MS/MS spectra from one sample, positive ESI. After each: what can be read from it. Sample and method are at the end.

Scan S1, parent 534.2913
- 120.0809 -- 37
- 129.1023 -- 37
- 136.0759 -- 21 C8H10NO+
- 150.0665 -- 20 C7H8N3O+
- 169.1338 -- 81 C9H17N2O+
- 197.1287 -- 100 C10H17N2O2+
- 229.1550 -- 82 C11H21N2O3+
- 235.1558 -- 21 C12H19N4O+
- 239.1028 -- 35 C11H15N2O4+
- 362.2079 -- 46 C19H28N3O4+
Ion C26H40N5O7+, likely [M+H]+ of C26H39N5O7; structure open. RT 2.8 min.

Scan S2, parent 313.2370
- 107.0856 -- 16 C8H11+
- 109.1013 -- 6 C8H13+
- 111.0806 -- 4
- 125.0962 -- 100 C8H13O+
- 126.0995 -- 6
- 135.1169 -- 37 C10H15+
- 143.1068 -- 57 C8H15O2+
- 153.1275 -- 60 C10H17O+
- 154.1308 -- 4
- 171.1381 -- 23 C10H19O2+
Ion C18H33O4+, likely [M+H]+ of C18H32O4; structure open. RT 7.5 min.

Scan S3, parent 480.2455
- 120.0809 -- 12
- 141.1023 -- 9 C7H13N2O+
- 166.0864 -- 23 C9H12NO2+
- 169.0973 -- 12 C8H13N2O2+
- 186.1239 -- 100 C8H16N3O2+
- 201.1235 -- 17 C9H17N2O3+
- 214.1188 -- 38 C9H16N3O3+
- 249.1236 -- 12 C13H17N2O3+
- 267.1342 -- 58 C13H19N2O4+
- 315.1665 -- 11 C13H23N4O5+
Ion C22H34N5O7+, likely [M+H]+ of C22H33N5O7; structure open. Class: Polypeptides. RT 2.5 min.
Ranked candidates for C22H33N5O7 [M+H]+: 0.10 CC(C)C(NC(=O)C(N)CC(N)=O)C(=O)NC(C(=O)NC(Cc1ccccc1)C(=O)O)C(C)O (in silico) | 0.90 none of these

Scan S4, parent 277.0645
- 118.0653 -- 12 C8H8N+
- 130.0653 -- 7 C9H8N+
- 132.0115 -- 91 C4H6NO2S+
- 160.0066 -- 12 C5H6NO3S+
- 206.0451 -- 8
- 213.9230 -- 26
- 231.9337 -- 7
- 249.0695 -- 100 C12H13N2O2S+
- 250.0732 -- 8
- 277.0646 -- 39 C13H13N2O3S+ precursor
Ion C13H13N2O3S+, likely [M+H]+ of C13H12N2O3S; structure open. RT 3.3 min.
Ranked candidates for C13H12N2O3S [M+H]+: 0.09 O=C(O)C1CSC(c2c[nH]c3ccccc23)C(=O)N1 (in silico) | 0.04 O=C(O)C1CSC(=O)C(c2c[nH]c3ccccc23)N1 (in silico) | 0.87 none of these

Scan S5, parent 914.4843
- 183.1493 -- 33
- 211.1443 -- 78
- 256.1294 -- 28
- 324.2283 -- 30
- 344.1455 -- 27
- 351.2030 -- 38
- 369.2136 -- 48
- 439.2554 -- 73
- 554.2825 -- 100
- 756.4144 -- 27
Unknown. RT 3.4 min.

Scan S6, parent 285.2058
- 107.0856 -- 24 C8H11+
- 109.1013 -- 11 C8H13+
- 115.0755 -- 68 C6H11O2+
- 125.0962 -- 42 C8H13O+
- 135.1169 -- 55 C10H15+
- 143.1069 -- 20 C8H15O2+
- 153.1275 -- 100 C10H17O+
- 171.1381 -- 37 C10H19O2+
- 172.9770 -- 7
- 245.1288 -- 16
The ion is C16H29O4+. RT 7.0 min.

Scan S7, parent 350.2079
- 120.0809 -- 83
- 121.0842 -- 7
- 129.1023 -- 9
- 130.0651 -- 6 C9H8N+
- 132.1019 -- 7 C6H14NO2+
- 166.0863 -- 7 C9H12NO2+
- 191.1180 -- 100 C11H15N2O+
- 192.1215 -- 6
- 219.1130 -- 17 C12H15N2O2+
- 279.1707 -- 11 C15H23N2O3+
Ion C18H28N3O4+, likely [M+H]+ of C18H27N3O4; structure open. RT 3.1 min.
Ranked candidates for C18H27N3O4 [M+H]+: 0.10 Ala-Phe-Leu, CC(C)CC(NC(=O)C(Cc1ccccc1)NC(=O)C(C)N)C(=O)O | 0.06 Ala-Phe-Ile, CCC(C)C(NC(=O)C(Cc1ccccc1)NC(=O)C(C)N)C(=O)O | 0.84 none of these

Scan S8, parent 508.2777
- 166.0864 -- 33 C9H12NO2+
- 197.1286 -- 20 C10H17N2O2+
- 215.1393 -- 47 C10H19N2O3+
- 242.1501 -- 33 C11H20N3O3+
- 249.1236 -- 19 C13H17N2O3+
- 267.1342 -- 100 C13H19N2O4+
- 325.1875 -- 24 C15H25N4O4+
- 343.1980 -- 40 C15H27N4O5+
- 362.2073 -- 23 C19H28N3O4+
- 490.2667 -- 21 C24H36N5O6+
Ion C24H38N5O7+, likely [M+H]+ of C24H37N5O7; structure open. RT 3.1 min.

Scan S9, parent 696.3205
- 120.0809 -- 94
- 196.1447 -- 46 C10H18N3O+
- 197.1286 -- 73 C10H17N2O2+
- 214.1552 -- 100 C10H20N3O2+
- 224.1396 -- 36 C11H18N3O2+
- 225.1237 -- 72 C11H17N2O3+
- 339.1667 -- 49 C15H23N4O5+
- 340.1511 -- 39
- 409.1719 -- 57
- 678.3092 -- 45 C30H44N7O11+
Ion C30H46N7O12+, likely [M+H]+ of C30H45N7O12; structure open. Class: Polypeptides. RT 2.3 min.

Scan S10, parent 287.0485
- 116.0498 -- 1
- 126.0009 -- 1
- 144.0116 -- 36 C5H6NO2S+
- 144.0445 -- 76 C9H6NO+
- 145.0478 -- 3
- 241.0976 -- 2
- 245.1291 -- 2
- 269.0385 -- 1
- 287.0487 -- 100 C14H11N2O3S+ precursor
Ion C14H11N2O3S+, likely [M+H]+ of C14H10N2O3S; structure open. Class: Indoles and derivatives. RT 5.3 min.
Ranked candidates for C14H10N2O3S [M+H]+: 0.07 methyl 2-(1H-indole-3-carbonyl)-1,3-thiazole-4-carboxylate, COC(=O)c1csc(C(=O)c2c[nH]c3ccccc23)n1 | 0.05 Cc1sc(C(=O)c2c[nH]c3ccccc23)nc1C(=O)O | 0.05 O=C(O)c1csc(CC(=O)c2c[nH]c3ccccc23)n1 (in silico) | 0.03 O=C(O)Cc1csc(C(=O)c2c[nH]c3ccccc23)n1 (in silico) | 0.80 none of these

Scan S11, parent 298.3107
- 109.0651 -- 6
- 109.1014 -- 7 C8H13+
- 111.0441 -- 6
- 111.0804 -- 6 C7H11O+
- 113.0597 -- 8
- 123.0806 -- 8
- 151.0754 -- 6
- 256.2637 -- 52 C16H34NO+
- 257.2671 -- 14
- 298.3108 -- 100 C19H40NO+ precursor
The ion is C19H40NO+. RT 8.5 min.
Ranked candidates for C19H39NO [M+H]+: 0.13 Hexadecanoic acid propylamide, CCCCCCCCCCCCCCCC(=O)NCCC | 0.05 Palmitoylisopropylamide, CCCCCCCCCCCCCCCC(=O)NC(C)C | 0.82 none of these

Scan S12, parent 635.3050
- 143.0816 -- 7 C6H11N2O2+
- 166.0865 -- 7 C9H12NO2+
- 171.0765 -- 33 C7H11N2O3+
- 187.0715 -- 8 C7H11N2O4+
- 272.1243 -- 11 C11H18N3O5+
- 277.1185 -- 36 C14H17N2O4+
- 300.1193 -- 89 C12H18N3O6+
- 447.1875 -- 8 C21H27N4O7+
- 465.1984 -- 100 C21H29N4O8+
- 466.2018 -- 15
Ion C29H43N6O10+, likely [M+H]+ of C29H42N6O10; structure open. Class: Carboxylic acids and derivatives. RT 2.6 min.

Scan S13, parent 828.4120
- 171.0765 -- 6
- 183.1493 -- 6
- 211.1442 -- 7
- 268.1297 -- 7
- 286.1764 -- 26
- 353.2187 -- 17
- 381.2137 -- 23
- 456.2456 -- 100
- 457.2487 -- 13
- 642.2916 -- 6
No annotation. RT 2.2 min.

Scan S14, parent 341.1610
- 214.0977 -- 9 C12H12N3O+
- 257.1035 -- 61 C13H13N4O2+
- 258.1072 -- 6
- 272.0906 -- 36 C13H12N4O3+•
- 285.0984 -- 100 C14H13N4O3+
- 286.1022 -- 8
- 298.1063 -- 51 C15H14N4O3+•
- 299.1106 -- 6
- 323.1502 -- 9 C18H19N4O2+
- 341.1610 -- 52 C18H21N4O3+ precursor
Ion formula probably C18H21N4O3+. RT 4.7 min.

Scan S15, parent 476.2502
- 116.0707 -- 8 C5H10NO2+
- 120.0809 -- 23
- 215.1393 -- 11 C10H19N2O3+
- 217.0975 -- 5 C12H13N2O2+
- 234.1240 -- 5 C12H16N3O2+
- 245.0923 -- 9 C13H13N2O3+
- 262.1189 -- 100 C13H16N3O3+
- 263.1221 -- 7
- 316.1659 -- 5 C17H22N3O3+
- 361.1875 -- 6 C18H25N4O4+
Ion C23H34N5O6+, likely [M+H]+ of C23H33N5O6; structure open. RT 2.8 min.
Ranked candidates for C23H33N5O6 [M+H]+: 0.21 CC(C)C(NC(=O)C(CC(N)=O)NC(=O)C(N)Cc1ccccc1)C(=O)N1CCCC1C(=O)O (in silico) | 0.79 none of these

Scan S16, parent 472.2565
- 159.0919 -- 34 C10H11N2+
- 183.1494 -- 62 C10H19N2O+
- 211.1443 -- 56 C11H19N2O2+
- 245.0923 -- 51 C13H13N2O3+
- 256.1447 -- 15 C15H18N3O+
- 262.1189 -- 37 C13H16N3O3+
- 263.1391 -- 18 C14H19N2O3+
- 284.1395 -- 46 C16H18N3O2+
- 359.1718 -- 100 C18H23N4O4+
- 472.2559 -- 20 C24H34N5O5+ precursor
Ion C24H34N5O5+, likely [M+H]+ of C24H33N5O5; structure open. Class: Polypeptides. RT 3.1 min.
Ranked candidates for C24H33N5O5 [M+H]+: 0.05 CC(C)CC(N)C(=O)N1CCCC1C(=O)NC(Cc1c[nH]c2ccccc12)C(=O)NCC(=O)O (in silico) | 0.05 CCC(C)C(N)C(=O)N1CCCC1C(=O)NC(Cc1c[nH]c2ccccc12)C(=O)NCC(=O)O (in silico) | 0.90 none of these

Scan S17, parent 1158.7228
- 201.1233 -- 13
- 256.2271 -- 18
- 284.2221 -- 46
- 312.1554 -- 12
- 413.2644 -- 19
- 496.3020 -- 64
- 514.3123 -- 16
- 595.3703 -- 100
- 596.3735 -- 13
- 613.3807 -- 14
Unassigned. RT 7.2 min.

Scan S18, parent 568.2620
- 120.0809 -- 68
- 207.1130 -- 96 C11H15N2O2+
- 229.1185 -- 100 C10H17N2O4+
- 235.1080 -- 77 C12H15N2O3+
- 253.1186 -- 38 C12H17N2O4+
- 298.1400 -- 81 C13H20N3O5+
- 316.1506 -- 65 C13H22N3O6+
- 322.1399 -- 51 C15H20N3O5+
- 332.1244 -- 25 C16H18N3O5+
- 417.2135 -- 52
Ion C25H38N5O10+, likely [M+H]+ of C25H37N5O10; structure open. RT 2.0 min.

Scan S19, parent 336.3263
- 109.1013 -- 47 C8H13+
- 121.1013 -- 23 C9H13+
- 123.1169 -- 29 C9H15+
- 135.1169 -- 24 C10H15+
- 149.1327 -- 17 C11H17+
- 295.1155 -- 39
- 301.2893 -- 40 C22H37+
- 319.3000 -- 100 C22H39O+
- 320.3033 -- 18
- 336.3264 -- 28 C22H42NO+ precursor
The ion is C22H42NO+. RT 8.6 min.

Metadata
Species: Pseudomonas sp. OV508
Acquired on: Q Exactive
Medium: R2A
Material: culture supernatant
Strain: Pseudomonas sp. OV508
Method: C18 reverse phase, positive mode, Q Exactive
Extract: methanol-water (1:1)
Title: Populus trees 153 microbial isolates
